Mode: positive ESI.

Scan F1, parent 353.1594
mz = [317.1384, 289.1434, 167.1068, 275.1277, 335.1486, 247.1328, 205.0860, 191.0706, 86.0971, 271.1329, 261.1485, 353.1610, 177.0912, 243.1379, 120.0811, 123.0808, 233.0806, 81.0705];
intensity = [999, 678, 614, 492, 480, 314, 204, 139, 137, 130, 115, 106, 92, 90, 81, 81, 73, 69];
Best formula C18H24O7 as [M+H]+; not identified further. It comes off at 358 s.
Peaks:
  81.0705: C6H9+
  123.0808: C8H11O+
  167.1068: C10H15O2+
  177.0912: C11H13O2+
  191.0706: C11H11O3+
  205.0860: C12H13O3+
  233.0806: C13H13O4+
  243.1379: C16H19O2+
  247.1328: C15H19O3+
  261.1485: C16H21O3+
  271.1329: C17H19O3+
  275.1277: C16H19O4+
  289.1434: C17H21O4+
  317.1384: C18H21O5+
  335.1486: C18H23O6+
  353.1610: precursor

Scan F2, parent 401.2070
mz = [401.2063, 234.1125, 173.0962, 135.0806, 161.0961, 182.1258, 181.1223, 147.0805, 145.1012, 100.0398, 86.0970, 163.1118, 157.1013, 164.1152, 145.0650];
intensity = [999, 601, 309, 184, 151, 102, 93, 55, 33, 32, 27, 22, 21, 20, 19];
C22H29N2O5+; most likely C22H28N2O5 as [M+H]+. No structure assigned. Estimated probability 0.85. It comes off at 369 s.
Possible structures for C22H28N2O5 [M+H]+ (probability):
  CC(Cc1ccc(OCC2CNC(=O)O2)cc1)NCC(O)COc1ccccc1 (in silico) (20%)
  not listed (80%)
Peaks:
  86.0970: C5H12N+
  100.0398: C4H6NO2+
  135.0806: C9H11O+
  145.1012: C11H13+
  147.0805: C10H11O+
  161.0961: C11H13O+
  173.0962: C12H13O+
  181.1223: C11H17O2+
  234.1125: C13H16NO3+
  401.2063: precursor

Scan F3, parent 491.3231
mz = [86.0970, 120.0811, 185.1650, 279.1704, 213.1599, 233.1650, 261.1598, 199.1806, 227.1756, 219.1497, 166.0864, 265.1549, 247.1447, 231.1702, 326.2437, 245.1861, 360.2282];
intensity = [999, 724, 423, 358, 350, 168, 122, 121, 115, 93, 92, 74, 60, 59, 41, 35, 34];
C26H43N4O5+; most likely C26H42N4O5 as [M+H]+. No structure assigned. Likely class: Polypeptides. Estimated probability 0.97. It comes off at 361 s.
Peaks:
  86.0970: C5H12N+
  166.0864: C9H12NO2+
  185.1650: C10H21N2O+
  199.1806: C11H23N2O+
  213.1599: C11H21N2O2+
  219.1497: C13H19N2O+
  227.1756: C12H23N2O2+
  231.1702: C11H23N2O3+
  233.1650: C14H21N2O+
  247.1447: C14H19N2O2+
  261.1598: C15H21N2O2+
  265.1549: C14H21N2O3+
  279.1704: C15H23N2O3+
  326.2437: C17H32N3O3+

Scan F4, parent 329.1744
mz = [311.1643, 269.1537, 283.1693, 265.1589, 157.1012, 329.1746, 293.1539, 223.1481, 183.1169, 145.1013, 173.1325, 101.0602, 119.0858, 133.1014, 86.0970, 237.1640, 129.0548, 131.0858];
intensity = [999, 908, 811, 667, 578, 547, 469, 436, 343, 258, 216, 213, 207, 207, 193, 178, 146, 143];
Precursor ion composition C20H25O4+; no structure assigned. It comes off at 368 s.
Peaks:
  101.0602: C5H9O2+
  119.0858: C9H11+
  129.0548: C6H9O3+
  131.0858: C10H11+
  133.1014: C10H13+
  145.1013: C11H13+
  157.1012: C12H13+
  173.1325: C13H17+
  183.1169: C14H15+
  223.1481: C17H19+
  237.1640: C18H21+
  265.1589: C19H21O+
  269.1537: C18H21O2+
  283.1693: C19H23O2+
  293.1539: C20H21O2+
  311.1643: C20H23O3+
  329.1746: precursor

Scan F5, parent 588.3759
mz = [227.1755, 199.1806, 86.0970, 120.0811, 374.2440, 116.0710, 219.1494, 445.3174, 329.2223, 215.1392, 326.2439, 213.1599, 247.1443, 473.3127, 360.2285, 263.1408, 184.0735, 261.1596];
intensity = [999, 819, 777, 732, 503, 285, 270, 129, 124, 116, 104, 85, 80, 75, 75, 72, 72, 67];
C31H50N5O6+; most likely C31H49N5O6 as [M+H]+. No structure assigned. Likely class: Polypeptides. Estimated probability 0.98. It comes off at 368 s.
Peaks:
  86.0970: C5H12N+
  116.0710: C5H10NO2+
  199.1806: C11H23N2O+
  213.1599: C11H21N2O2+
  215.1392: C10H19N2O3+
  219.1494: C13H19N2O+
  227.1755: C12H23N2O2+
  247.1443: C14H19N2O2+
  261.1596: C15H21N2O2+
  326.2439: C17H32N3O3+
  329.2223: C20H29N2O2+
  360.2285: C20H30N3O3+
  374.2440: C21H32N3O3+
  445.3174: C25H41N4O3+
  473.3127: C26H41N4O4+

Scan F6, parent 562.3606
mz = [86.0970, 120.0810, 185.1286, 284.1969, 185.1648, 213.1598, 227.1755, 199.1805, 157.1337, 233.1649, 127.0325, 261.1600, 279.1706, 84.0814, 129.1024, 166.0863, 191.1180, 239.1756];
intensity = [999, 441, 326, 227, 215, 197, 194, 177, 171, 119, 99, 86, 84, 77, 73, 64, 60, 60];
C29H48N5O6+; most likely C29H47N5O6 as [M+H]+. No structure assigned. Estimated probability 0.91. It comes off at 361 s.
Peaks:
  84.0814: C5H10N+
  86.0970: C5H12N+
  157.1337: C8H17N2O+
  166.0863: C9H12NO2+
  185.1286: C9H17N2O2+
  185.1648: C10H21N2O+
  191.1180: C11H15N2O+
  199.1805: C11H23N2O+
  213.1598: C11H21N2O2+
  227.1755: C12H23N2O2+
  233.1649: C14H21N2O+
  239.1756: C13H23N2O2+
  261.1600: C15H21N2O2+
  279.1706: C15H23N2O3+
  284.1969: C14H26N3O3+

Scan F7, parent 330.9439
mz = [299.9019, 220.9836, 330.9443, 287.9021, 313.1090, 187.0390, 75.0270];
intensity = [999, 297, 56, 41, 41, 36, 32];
C11H13Br2N2+; most likely C11H12Br2N2 as [M+H]+. No structure assigned. Likely class: Indoles and derivatives. Estimated probability 0.97. It comes off at 364 s.
Peaks:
  220.9836: C10H8BrN+•
  287.9021: C9H8Br2N+
  299.9019: C10H8Br2N+
  330.9443: precursor

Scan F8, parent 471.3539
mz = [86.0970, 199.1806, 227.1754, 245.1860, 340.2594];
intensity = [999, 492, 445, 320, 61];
C24H47N4O5+; most likely C24H46N4O5 as [M+H]+. No structure assigned. Estimated probability 0.99. It comes off at 369 s.
Peaks:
  86.0970: C5H12N+
  199.1806: C11H23N2O+
  227.1754: C12H23N2O2+
  245.1860: C12H25N2O3+
  340.2594: C18H34N3O3+

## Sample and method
Study organism: Lingulodinium
MS platform: Q Exactive
Material: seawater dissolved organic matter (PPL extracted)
Setting: coastal pier, red tide bloom
Method: positive mode
Data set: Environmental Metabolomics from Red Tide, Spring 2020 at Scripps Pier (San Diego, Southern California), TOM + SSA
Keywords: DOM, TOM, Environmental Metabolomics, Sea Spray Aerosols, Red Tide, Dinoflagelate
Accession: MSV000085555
